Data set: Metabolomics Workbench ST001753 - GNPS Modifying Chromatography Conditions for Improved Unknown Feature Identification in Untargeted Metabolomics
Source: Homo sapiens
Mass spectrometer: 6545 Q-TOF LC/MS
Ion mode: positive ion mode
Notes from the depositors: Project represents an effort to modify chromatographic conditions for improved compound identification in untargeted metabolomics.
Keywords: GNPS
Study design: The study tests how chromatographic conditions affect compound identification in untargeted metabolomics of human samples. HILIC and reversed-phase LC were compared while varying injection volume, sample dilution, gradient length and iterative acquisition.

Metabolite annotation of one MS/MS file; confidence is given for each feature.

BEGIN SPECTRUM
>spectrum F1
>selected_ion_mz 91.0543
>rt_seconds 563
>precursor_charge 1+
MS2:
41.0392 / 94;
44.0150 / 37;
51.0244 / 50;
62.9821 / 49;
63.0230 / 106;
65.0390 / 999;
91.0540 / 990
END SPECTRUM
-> Fragments: 65.0390 C5H5+, 63.0230 C5H3+, 41.0392 C3H5+. The ion is C7H7+.

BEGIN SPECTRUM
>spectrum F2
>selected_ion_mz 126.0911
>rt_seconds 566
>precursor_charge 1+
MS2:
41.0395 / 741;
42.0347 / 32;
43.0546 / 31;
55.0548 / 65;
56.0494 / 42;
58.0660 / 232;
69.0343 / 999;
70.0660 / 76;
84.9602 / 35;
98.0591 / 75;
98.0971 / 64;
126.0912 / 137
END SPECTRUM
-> Assigned ions: 69.0343 C4H5O+, 41.0395 C3H5+. Level 3: related to the [M+H]+ ion of N-Vinyl-2-pyrrolidone, C=CN1CCCC1=O, with +CH2 (+14.0157 Da). (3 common, 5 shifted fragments) Likely C7H11NO, observed as [M+H]+. Reads as one more CH2 (methylated form or homolog). Treat the relationship as a lead only.

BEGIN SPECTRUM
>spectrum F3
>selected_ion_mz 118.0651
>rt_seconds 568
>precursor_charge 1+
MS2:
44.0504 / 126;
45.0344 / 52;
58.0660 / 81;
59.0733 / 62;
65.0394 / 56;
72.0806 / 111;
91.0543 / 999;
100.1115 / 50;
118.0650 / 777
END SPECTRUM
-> The ion is C8H8N+. Class: Indoles and derivatives.

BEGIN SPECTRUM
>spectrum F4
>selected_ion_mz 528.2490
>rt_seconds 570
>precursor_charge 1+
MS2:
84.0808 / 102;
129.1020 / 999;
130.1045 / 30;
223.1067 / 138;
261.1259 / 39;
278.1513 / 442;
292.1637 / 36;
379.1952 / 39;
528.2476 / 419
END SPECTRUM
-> Main product ions: 223.1067 C11H15N2O3+, 129.1020 C6H13N2O+, 84.0808 C5H10N+. Likely formula C23H37N5O7S ([M+H]+, ion C23H38N5O7S+). Class: Polypeptides.
Structure candidates for C23H37N5O7S [M+H]+, most likely first: CSCCC(NC(=O)C(CCCCN)NC(=O)C(Cc1ccc(O)cc1)NC(=O)C(N)CO)C(=O)O (in silico): 0.17 | none of these: 0.83

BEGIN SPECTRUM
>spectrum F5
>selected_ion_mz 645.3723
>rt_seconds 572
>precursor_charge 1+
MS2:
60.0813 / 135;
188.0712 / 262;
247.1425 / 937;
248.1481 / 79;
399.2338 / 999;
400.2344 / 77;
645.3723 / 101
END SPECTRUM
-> Not annotated.

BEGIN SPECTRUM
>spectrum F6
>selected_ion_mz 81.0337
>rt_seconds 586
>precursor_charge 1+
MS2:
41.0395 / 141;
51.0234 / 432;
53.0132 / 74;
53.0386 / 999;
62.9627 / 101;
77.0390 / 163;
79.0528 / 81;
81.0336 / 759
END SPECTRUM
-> Fragment formulas: 53.0386 C4H5+, 51.0234 C4H3+. The ion is C5H5O+.

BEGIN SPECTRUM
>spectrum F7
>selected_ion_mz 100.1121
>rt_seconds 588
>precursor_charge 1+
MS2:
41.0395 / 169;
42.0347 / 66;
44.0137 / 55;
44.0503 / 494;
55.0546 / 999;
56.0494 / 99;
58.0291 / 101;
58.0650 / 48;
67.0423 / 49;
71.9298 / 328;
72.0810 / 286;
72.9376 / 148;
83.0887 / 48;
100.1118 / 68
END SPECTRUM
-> Likely formula C6H13N ([M+H]+, ion C6H14N+).
Structure candidates for C6H13N [M+H]+, most likely first: CC1CCCCN1: 0.23 | 4-Methylpiperidine, CC1CCNCC1: 0.06 | Hexamethyleneimine, C1CCCNCC1: 0.05 | Cyclohexylamine, NC1CCCCC1: 0.05 | none of these: 0.61

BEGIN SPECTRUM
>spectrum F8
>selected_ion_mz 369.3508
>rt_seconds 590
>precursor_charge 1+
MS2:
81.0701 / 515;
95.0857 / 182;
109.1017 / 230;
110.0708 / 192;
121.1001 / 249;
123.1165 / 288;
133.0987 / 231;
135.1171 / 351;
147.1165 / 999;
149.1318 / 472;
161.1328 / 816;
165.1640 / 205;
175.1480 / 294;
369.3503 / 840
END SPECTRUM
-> Peaks explained: 161.1328 C12H17+, 147.1165 C11H15+, 81.0701 C6H9+. The ion is C27H45+.
